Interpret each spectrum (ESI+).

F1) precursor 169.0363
53.011=0.01 55.028=0.03 70.040=0.12 98.034=0.13[C3H4N3O+ loss of C2HNO2] 99.018=0.06 118.920=0.02 124.014=0.07[C4H2N3O2+ loss of CH3NO] 126.030=0.09[C4H4N3O2+ loss of HNCO] 141.041=0.57[C4H5N4O2+ loss of CO] 152.009=0.19 169.036=1.00[C5H5N4O3+ (precursor)]
ID: Uric acid, C5H4N4O3, [M+H]+, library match (level 2). SMILES O=c1[nH]c(=O)c2[nH]c(=O)[nH]c2[nH]1. tR 2.3 min.

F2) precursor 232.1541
56.964=0.02 60.080=0.08[C3H10N+ loss of C8H12O4] 71.049=0.02[C4H7O+ loss of C7H15NO3] 85.028=1.00[C4H5O2+ loss of C7H17NO2] 144.101=0.02[C7H14NO2+ loss of C4H8O2] 171.106=0.03 173.079=0.16 174.918=0.03 182.934=0.02 215.086=0.02 232.154=0.14[C11H22NO4+ (precursor)]
ID: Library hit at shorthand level: CAR 4:0 | C11H22NO4 | [M]+. tR 4.1 min.

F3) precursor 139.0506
60.987=0.06 61.039=0.02 63.997=0.02 66.034=0.05[C4H4N+ loss of C2H3NO2] 68.051=0.10 68.996=0.04 79.021=0.22 80.947=0.12 93.045=0.40[C5H5N2+ loss of CH2O2] 95.061=0.33[C5H7N2+ loss of CO2] 121.039=1.00[C6H5N2O+ loss of H2O] 139.051=0.91[C6H7N2O2+ (precursor)]
ID: C6H6N2O2, seen as [M+H]+. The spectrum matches Urocanic acid, O=C(O)C=Cc1cnc[nH]1 (MSI level 2). tR 2.1 min.

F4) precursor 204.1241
60.081=0.08[C3H10N+ loss of C6H8O4] 85.029=1.00[C4H5O2+ loss of C5H13NO2] 144.103=0.04[C7H14NO2+ loss of C2H4O2] 145.050=0.14[C6H9O4+ loss of C3H9N] 204.123=0.12[C9H18NO4+ (precursor)]
ID: Ion formula C9H18NO4+; adduct and structure open. tR 1.8 min.

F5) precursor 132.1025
55.932=0.21 56.941=0.32 58.063=0.13 62.058=0.05 68.978=0.05 72.044=0.07[C3H6NO+ loss of C3H8O] 86.096=1.00[C5H12N+ loss of CH2O2] 86.951=0.07 87.093=0.09 90.055=0.51[C3H8NO2+ loss of C3H6] 100.929=0.08 103.944=0.04 111.007=0.05
ID: C6H14NO2+; most likely C6H13NO2 as [M+H]+. No structure assigned. tR 3.3 min.

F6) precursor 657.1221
159.028=0.02[C6H7O5+] 214.073=0.04[C6H13FNO6+] 220.998=0.07 225.020=0.05 300.054=0.08 318.069=0.06[C8H16NO12+] 319.327=0.02 332.022=0.03 352.051=0.09 362.046=0.06 364.028=0.02 370.150=0.06 377.055=0.03 384.027=0.29[C7H14NO17+] 397.072=0.03 399.037=0.08 425.039=0.04 435.033=0.01 472.052=0.01 484.188=0.02 502.938=0.04 506.092=0.02 528.080=0.43[C18H20F2NO15+ loss of C5H7NO3] 529.081=0.04 532.962=0.02 548.032=0.03[C16H16F2NO18+ loss of C7H11N] 553.015=0.02 562.091=0.04 572.913=0.03 582.085=0.07 612.104=0.03[C22H24F2NO17+ loss of CH3NO] 620.083=0.04 635.144=0.06 637.120=0.13[C23H26FN2O18+ loss of HF] 639.112=0.14[C23H25F2N2O17+ loss of H2O] 657.125=1.00[C23H27F2N2O18+ (precursor)]
ID: The ion is best explained as C23H27F2N2O18+. tR 2.9 min.

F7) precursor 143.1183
55.055=0.19[C4H7+ loss of C3H8N2O] 56.963=0.06 57.932=0.06 58.065=0.12[C3H8N+ loss of C4H7NO] 61.038=0.08 68.983=0.04 70.978=0.09 73.040=1.00[C2H5N2O+ loss of C5H10] 74.931=0.06 77.018=0.12 83.087=0.15[C6H11+ loss of CH4N2O] 84.960=0.06 97.067=0.11 112.056=0.03 143.120=0.19[C7H15N2O+ (precursor)]
ID: Ion formula C7H15N2O+; adduct and structure open. tR 4.3 min.
Chance of each structure for C7H14N2O [M+H]+: 8% hex-5-enylurea, C=CCCCCNC(N)=O | 5% 4,5-diethyl-4,5-dihydro-1,3-oxazol-2-amine, CCC1N=C(N)OC1CC | 4% 5-methyl-4-propyl-4,5-dihydro-1,3-oxazol-2-amine, CCCC1N=C(N)OC1C | 83% something else

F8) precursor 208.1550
55.055=0.07[C4H7+ loss of C5H15NO4] 58.062=0.04 59.048=0.26[C3H7O+ loss of C6H15NO3] 70.065=0.69[C4H8N+ loss of C5H14O4] 74.062=0.35 74.094=0.02 79.054=0.07[C6H7+ loss of C3H15NO4] 84.959=0.10 88.076=0.03[C4H10NO+ loss of C5H12O3] 98.093=0.02 102.094=0.09 114.023=0.02 114.092=0.04[C6H12NO+ loss of C3H10O3] 118.918=0.07 130.981=0.05 132.102=0.09[C6H14NO2+ loss of C3H8O2] 146.118=0.32[C7H16NO2+ loss of C2H6O2] 147.028=0.01 150.116=0.13 150.956=0.03 180.921=0.04 208.154=1.00[C9H22NO4+ (precursor)]
ID: Ion formula C9H22NO4+; adduct and structure open. tR 2.6 min.
Chance of each structure for C9H22NO4 [M]+: 19% tris(2-hydroxyethyl)-(2-hydroxypropyl)azanium, CC(O)C[N+](CCO)(CCO)CCO | 81% something else

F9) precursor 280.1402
72.081=0.29[C4H10N+] 84.046=0.13 84.083=0.10 85.026=0.04 99.043=0.04[C5H7O2+ loss of C6H15NO5] 112.038=0.02 114.089=0.03 118.086=0.38[C5H12NO2+ loss of C6H10O5] 126.088=0.04 127.043=0.27 130.084=0.07 143.057=0.05 156.097=0.02 177.996=0.12 180.102=0.27[C10H14NO2+ loss of CH8O5] 186.911=0.08 192.995=0.07 198.110=0.31 216.124=0.59[C10H18NO4+ loss of CH2O2 + H2O] 234.131=0.29 238.103=0.07 244.119=0.39[C11H18NO5+ loss of 2 H2O] 262.130=1.00[C11H20NO6+ loss of H2O] 264.841=0.02
ID: C11H22NO7+; most likely C11H21NO7 as [M+H]+. No structure assigned. tR 1.9 min.
Chance of each structure for C11H21NO7 [M+H]+: 12% CC(C)C(NCC(=O)C(O)C(O)C(O)CO)C(=O)O | 8% N-(1-Deoxy-1-fructosyl)valine, CC(C)C(NCC1(O)OC(CO)C(O)C1O)C(=O)O | 6% N-(1-deoxy-fructopyranos-1-yl)-valine betaine, CC(C)C(NCC1(O)OCC(O)C(O)C1O)C(=O)O | 5% CC(C)C(NC(C=O)C(O)C(O)C(O)CO)C(=O)O | 69% something else

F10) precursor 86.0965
56.050=0.38[C3H6N+ loss of C2H6] 57.057=0.41 58.064=0.44[C3H8N+ loss of C2H4] 69.070=1.00[C5H9+ loss of NH3] 70.064=0.17[C4H8N+ loss of CH4] 86.096=0.93[C5H12N+ (precursor)]
ID: C5H12N+; most likely C5H11N as [M+H]+. No structure assigned. tR 2.7 min.
Chance of each structure for C5H11N [M+H]+: 12% pentan-2-imine, CCCC(C)=N | 7% 2-methylbutan-1-imine, CCC(C)C=N | 81% something else

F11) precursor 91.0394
55.018=1.00[C3H3O+ loss of 2 H2O] 55.051=0.06 61.028=0.38[C2H5O2+ loss of CH2O] 62.962=0.39 71.933=0.09 73.029=0.85[C3H5O2+ loss of H2O]
ID: C3H7O3+; most likely C3H6O3 as [M+H]+. No structure assigned. tR 1.9 min.
Chance of each structure for C3H6O3 [M+H]+: 9% Lactic acid, CC(O)C(=O)O | 5% 3-hydroxypropionic acid, O=C(O)CCO | 5% Glyceraldehyde, O=CC(O)CO | 3% cyclopropane-1,2,3-triol, OC1C(O)C1O (in silico) | 78% something else

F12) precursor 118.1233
55.017=0.04 58.065=0.11[C3H8N+ loss of C3H8O] 59.073=0.25 68.982=0.03 72.081=0.18[C4H10N+ loss of C2H6O] 84.959=0.07 86.097=1.00[C5H12N+ loss of CH4O] 100.114=0.08 101.118=0.14 118.123=0.43[C6H16NO+ (precursor)]
ID: Ion formula C6H16NO+; adduct and structure open. tR 2.5 min.
Chance of each structure for C6H15NO [M+H]+: 10% N,N-diethylethanamine oxide, CC[N+]([O-])(CC)CC | 90% something else

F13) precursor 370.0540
82.941=0.05 97.028=0.04[C5H5O2+] 119.010=0.24 120.968=0.48[C2H2O4P+] 135.001=0.03 136.059=0.07 158.044=1.00 219.208=0.02 234.999=0.18 250.096=0.08 290.088=0.03 298.808=0.02
ID: [M+Na]+ of adenosine 5'-monophosphate (C10H14N5O7P); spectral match. Nc1ncnc2c1ncn2C1OC(COP(=O)(O)O)C(O)C1O. tR 2.1 min.

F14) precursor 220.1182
56.965=0.06 57.069=0.18[C4H9+ loss of C5H9NO5] 59.049=0.03[C3H7O+ loss of C6H11NO4] 69.071=0.39[C5H9+ loss of C4H9NO5] 72.045=0.62[C3H6NO+ loss of C6H12O4] 73.029=0.12[C3H5O2+ loss of C6H13NO3] 85.064=0.27[C5H9O+ loss of C4H9NO4] 90.055=1.00[C3H8NO2+ loss of C6H10O3] 90.872=0.03 95.050=0.14[C6H7O+ loss of C3H11NO4] 98.021=0.07 100.038=0.07[C4H6NO2+ loss of C5H12O3] 103.076=0.10[C5H11O2+ loss of C4H7NO3] 115.055=0.12 124.076=0.30[C7H10NO+ loss of C2H8O4] 131.074=0.02 142.087=0.29[C7H12NO2+ loss of C2H6O3] 143.891=0.14 160.096=0.27[C7H14NO3+ loss of C2H4O2] 166.086=0.28[C9H12NO2+ loss of 3 H2O] 174.054=0.08 174.079=0.02 184.099=0.08 201.992=0.10 202.107=0.31[C9H16NO4+ loss of H2O] 203.003=0.04 220.114=0.12
ID: [M+H]+ of C9H17NO5. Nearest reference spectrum pantothenic acid, CC(C)(CO)C(O)C(=O)NCCC(=O)O; the fit is partial, so an isomer is as likely. tR 4.7 min.

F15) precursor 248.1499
60.081=0.16[C3H10N+ loss of C8H12O5] 69.030=0.02 85.028=1.00[C4H5O2+ loss of C7H17NO3] 87.045=0.19[C4H7O2+ loss of C7H15NO3] 97.029=0.02 103.039=0.19[C4H7O3+ loss of C7H15NO2] 138.091=0.07[C8H12NO+ loss of C3H10O4] 145.050=0.05[C6H9O4+ loss of C5H13NO] 171.067=0.02 186.989=0.03 189.075=0.16[C8H13O5+ loss of C3H9N] 248.149=0.45[C11H22NO5+ (precursor)]
ID: [M+H]+ of CAR 4:0;O, C11H21NO5 (rule-based lipid annotation). Only the carbons, unsaturation and extra oxygens of the chain are known. tR 2.3 min.

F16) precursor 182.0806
91.054=0.21[C7H7+ loss of C2H5NO3] 93.071=0.02 95.048=0.04[C6H7O+ loss of C3H5NO2] 103.052=0.02 107.048=0.03 119.050=0.30[C8H7O+ loss of CH5NO2] 123.044=0.35[C7H7O2+ loss of C2H5NO] 136.076=1.00[C8H10NO+ loss of CH2O2] 147.045=0.20[C9H7O2+ loss of H2O + NH3] 165.055=0.21[C9H9O3+ loss of NH3]
ID: Putatively Tyrosine (C9H11NO3, [M+H]+): NC(Cc1ccc(O)cc1)C(=O)O. tR 2.8 min.

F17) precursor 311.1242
84.045=0.55[C4H6NO+] 102.058=0.09 119.049=0.02[C8H7O+ loss of C6H12N2O5] 123.043=0.04[C7H7O2+ loss of C7H12N2O4] 130.050=0.36[C5H8NO3+ loss of C9H11NO3] 136.075=0.97[C8H10NO+ tyrosine immonium] 136.934=0.04 147.042=0.12 162.040=0.06 165.055=1.00[C9H9O3+ (piece *C(Cc1ccc(O)cc1)C(=O)O)] 166.055=0.04 179.086=0.03 182.081=0.69[C9H12NO3+ loss of C5H7NO3] 196.896=0.03 201.986=0.03 202.087=0.30[C12H12NO2+ loss of C2H7NO4] 207.020=0.02 214.914=0.02 225.860=0.06 226.892=0.04 238.906=0.03 246.951=0.04 248.091=0.11[C13H14NO4+ loss of CH5NO2] 254.841=0.02 254.886=0.04 260.918=0.10 274.876=0.05 274.917=0.03 278.916=0.03 279.861=0.02 292.861=0.03 292.926=0.08 294.096=0.04[C14H16NO6+ loss of NH3]
ID: Level 2: Glutamyltyrosine | C14H18N2O6 | [M+H]+ | N(=C(O)CCC(N)C(=O)O)C(Cc1ccc(O)cc1)C(=O)O. tR 4.6 min.

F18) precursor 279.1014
56.050=0.41[C3H6N+] 61.012=0.04[C2H5S+] 84.044=0.36[C4H6NO+ loss of C6H13NO4S] 85.029=0.05[C4H5O2+ loss of C6H14N2O3S] 86.058=0.11 102.055=0.14[C4H8NO2+ (piece *CCC(N)C(=O)O)] 104.052=1.00[C4H10NS+ loss of C6H9NO5] 122.063=0.08[C4H12NOS+ loss of C6H7NO4] 130.050=0.43[C5H8NO3+ (piece *C(=O)CCC(N)C(=O)O)] 131.013=0.06 133.032=0.88[C5H9O2S+ (piece *C(CCSC)C(=O)O)] 134.038=0.17 141.016=0.05 142.051=0.05 150.058=0.66[C5H12NO2S+ (piece *NC(CCSC)C(=O)O)] 168.030=0.03 168.065=0.36[C8H10NO3+ loss of C2H9NO2S] 186.827=0.05 189.042=0.04 196.859=0.12 196.892=0.09 196.910=0.03 200.902=0.08 210.861=0.02 214.924=0.07 216.069=0.23[C9H14NO3S+ loss of CH5NO2] 218.867=0.06 226.900=0.08 246.829=0.02 262.073=0.17[C10H16NO5S+ loss of NH3]
ID: C10H18N2O5S, seen as [M+H]+. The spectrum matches gamma-Glutamylmethionine, CSCCC(NC(=O)CCC(N)C(=O)O)C(=O)O (MSI level 2). tR 4.1 min.

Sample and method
Sample origin: Mus musculus
Instrument: 6545 Q-TOF LC/MS
This injection: material: bronchoalveolar lavage fluid; latitude and longitude as deposited: 40.00 N, 83.02 W; health: ARDS; treatment: ARDS, LPS; extract: chloroform-methanol-water (1:3:1)
Study: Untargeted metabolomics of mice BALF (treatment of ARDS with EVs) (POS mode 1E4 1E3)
